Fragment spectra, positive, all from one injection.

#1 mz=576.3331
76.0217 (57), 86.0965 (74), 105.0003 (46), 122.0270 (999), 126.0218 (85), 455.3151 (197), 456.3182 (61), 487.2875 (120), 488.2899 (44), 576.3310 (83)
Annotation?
Unassigned. Retention time: 3.8 min.

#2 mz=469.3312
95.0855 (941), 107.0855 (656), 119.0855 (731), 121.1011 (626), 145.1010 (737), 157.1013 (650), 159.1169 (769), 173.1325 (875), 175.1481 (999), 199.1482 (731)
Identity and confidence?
The ion is C30H45O4+. Confidence 1.00. Retention time: 3.8 min.
Assigned peaks: 199.1482 = C15H19+; 175.1481 = C13H19+; 173.1325 = C13H17+; 159.1169 = C12H15+; 157.1013 = C12H13+; 145.1010 = C11H13+; 121.1011 = C9H13+; 119.0855 = C9H11+; 107.0855 = C8H11+; 95.0855 = C7H11+

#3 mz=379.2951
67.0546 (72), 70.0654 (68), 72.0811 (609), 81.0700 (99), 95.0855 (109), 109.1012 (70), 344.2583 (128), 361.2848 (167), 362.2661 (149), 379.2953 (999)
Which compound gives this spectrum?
Ion C22H39N2O3+, likely [M+H]+ of C22H38N2O3; structure open. Confidence 0.84. Retention time: 3.8 min.
Assigned peaks: 379.2953 = precursor; 361.2848 = C22H37N2O2+ (H2O lost); 344.2583 = C22H34NO2+ (H2O + NH3 lost); 109.1012 = C8H13+; 95.0855 = C7H11+; 81.0700 = C6H9+; 72.0811 = C4H10N+; 70.0654 = C4H8N+; 67.0546 = C5H7+

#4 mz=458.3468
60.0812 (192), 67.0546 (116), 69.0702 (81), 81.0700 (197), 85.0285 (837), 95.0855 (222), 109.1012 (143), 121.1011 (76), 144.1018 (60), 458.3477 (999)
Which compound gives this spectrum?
Fragments are those of a acylcarnitine. Mass fits CAR 18:1;O2, C25H47NO6, as [M+H]+. The places of the oxygens and of any double bond are not determined. Retention time: 3.8 min.
Assigned peaks: 458.3477 = precursor; 144.1018 = C7H14NO2+; 121.1011 = C9H13+; 109.1012 = C8H13+; 95.0855 = C7H11+; 85.0285 = C4H5O2+; 81.0700 = C6H9+; 69.0702 = C5H9+; 67.0546 = C5H7+; 60.0812 = C3H10N+

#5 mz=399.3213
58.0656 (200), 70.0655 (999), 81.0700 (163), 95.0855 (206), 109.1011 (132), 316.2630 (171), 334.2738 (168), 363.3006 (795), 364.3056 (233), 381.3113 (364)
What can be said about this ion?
Ion C22H43N2O4+, likely [M+H]+ of C22H42N2O4; structure open. Confidence 0.92. Retention time: 3.9 min.
Assigned peaks: 381.3113 = C22H41N2O3+ (H2O lost); 363.3006 = C22H39N2O2+ (2 H2O lost); 334.2738 = C21H36NO2+ (CH7NO2 lost); 316.2630 = C21H34NO+ (CH9NO3 lost); 109.1011 = C8H13+; 95.0855 = C7H11+; 81.0700 = C6H9+; 70.0655 = C4H8N+; 58.0656 = C3H8N+

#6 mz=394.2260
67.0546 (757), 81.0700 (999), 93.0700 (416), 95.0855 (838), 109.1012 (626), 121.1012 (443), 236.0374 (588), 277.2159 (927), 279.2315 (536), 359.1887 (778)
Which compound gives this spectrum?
Ion C18H36NO6S+, likely [M+NH4]+ of C18H32O6S; structure open. Class: Fatty Acyls. Confidence 0.90. Retention time: 3.9 min.
Assigned peaks: 359.1887 = C18H31O5S+ (H2O + NH3 lost); 121.1012 = C9H13+; 109.1012 = C8H13+; 95.0855 = C7H11+; 93.0700 = C7H9+; 81.0700 = C6H9+; 67.0546 = C5H7+

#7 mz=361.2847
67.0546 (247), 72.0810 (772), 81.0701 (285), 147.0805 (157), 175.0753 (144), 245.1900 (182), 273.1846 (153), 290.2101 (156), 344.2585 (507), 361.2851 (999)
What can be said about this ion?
The ion is C22H37N2O2+. Confidence 0.99. Retention time: 3.9 min.
Assigned peaks: 361.2851 = precursor; 344.2585 = C22H34NO2+ (NH3 lost); 273.1846 = C18H25O2+ (C4H12N2 lost); 245.1900 = C17H25O+; 175.0753 = C11H11O2+; 147.0805 = C10H11O+; 81.0701 = C6H9+; 72.0810 = C4H10N+; 67.0546 = C5H7+

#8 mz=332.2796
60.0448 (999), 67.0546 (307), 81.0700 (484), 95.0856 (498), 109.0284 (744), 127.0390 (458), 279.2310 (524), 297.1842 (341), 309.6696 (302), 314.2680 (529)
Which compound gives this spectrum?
Ion formula probably C18H38NO4+. Confidence 0.83. Retention time: 3.9 min.
Assigned peaks: 314.2680 = C18H36NO3+ (H2O lost); 279.2310 = C18H31O2+ (2 H2O + NH3 lost); 127.0390 = C6H7O3+; 109.0284 = C6H5O2+; 95.0856 = C7H11+; 81.0700 = C6H9+; 67.0546 = C5H7+

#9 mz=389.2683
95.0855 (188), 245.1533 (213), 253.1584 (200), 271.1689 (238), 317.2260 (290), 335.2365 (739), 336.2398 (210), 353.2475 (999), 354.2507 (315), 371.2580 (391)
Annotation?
The ion is C24H37O4+. Class: Steroids and steroid derivatives. Confidence 1.00. Retention time: 4.0 min.
Assigned peaks: 371.2580 = C24H35O3+ (H2O lost); 353.2475 = C24H33O2+ (2 H2O lost); 335.2365 = C24H31O+ (3 H2O lost); 317.2260 = C24H29+ (H8O4 lost); 271.1689 = C18H23O2+; 245.1533 = C16H21O2+; 95.0855 = C7H11+

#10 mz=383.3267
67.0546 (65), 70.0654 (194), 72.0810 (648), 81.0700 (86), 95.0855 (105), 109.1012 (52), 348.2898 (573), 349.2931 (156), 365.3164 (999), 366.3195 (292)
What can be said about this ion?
Ion C22H43N2O3+, likely [M+H]+ of C22H42N2O3; structure open. Confidence 0.97. Retention time: 4.0 min.
Assigned peaks: 365.3164 = C22H41N2O2+ (H2O lost); 348.2898 = C22H38NO2+ (H2O + NH3 lost); 109.1012 = C8H13+; 95.0855 = C7H11+; 81.0700 = C6H9+; 72.0810 = C4H10N+; 70.0654 = C4H8N+; 67.0546 = C5H7+

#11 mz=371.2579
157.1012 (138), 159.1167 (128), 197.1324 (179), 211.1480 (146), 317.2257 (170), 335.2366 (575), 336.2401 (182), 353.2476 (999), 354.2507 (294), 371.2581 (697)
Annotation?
The ion is C24H35O3+. Class: Steroids and steroid derivatives. Confidence 1.00. Retention time: 4.0 min.
Assigned peaks: 371.2581 = precursor; 353.2476 = C24H33O2+ (H2O lost); 335.2366 = C24H31O+ (2 H2O lost); 317.2257 = C24H29+ (3 H2O lost); 211.1480 = C16H19+; 197.1324 = C15H17+; 159.1167 = C12H15+; 157.1012 = C12H13+

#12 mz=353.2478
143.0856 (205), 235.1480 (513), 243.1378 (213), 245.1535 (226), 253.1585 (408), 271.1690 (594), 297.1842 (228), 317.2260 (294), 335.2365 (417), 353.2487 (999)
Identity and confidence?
The ion is C24H33O2+. Class: Steroids and steroid derivatives. May be an in-source fragment. Confidence 0.99. Retention time: 4.0 min.
Assigned peaks: 353.2487 = precursor; 335.2365 = C24H31O+ (H2O lost); 317.2260 = C24H29+ (2 H2O lost); 297.1842 = C20H25O2+ (C4H8 lost); 271.1690 = C18H23O2+ (C6H10 lost); 253.1585 = C18H21O+; 245.1535 = C16H21O2+; 243.1378 = C16H19O2+; 235.1480 = C18H19+; 143.0856 = C11H11+

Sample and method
Source: Mus musculus
MS platform: Q Exactive
Preparation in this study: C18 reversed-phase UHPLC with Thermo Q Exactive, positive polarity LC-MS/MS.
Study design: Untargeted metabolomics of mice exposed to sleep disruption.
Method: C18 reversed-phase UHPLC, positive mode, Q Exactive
Strain: C57BL/6N
Treatment: sleep disruption (group not specified)
Study: ONR MouseStudy
Tags: Sleep disruption
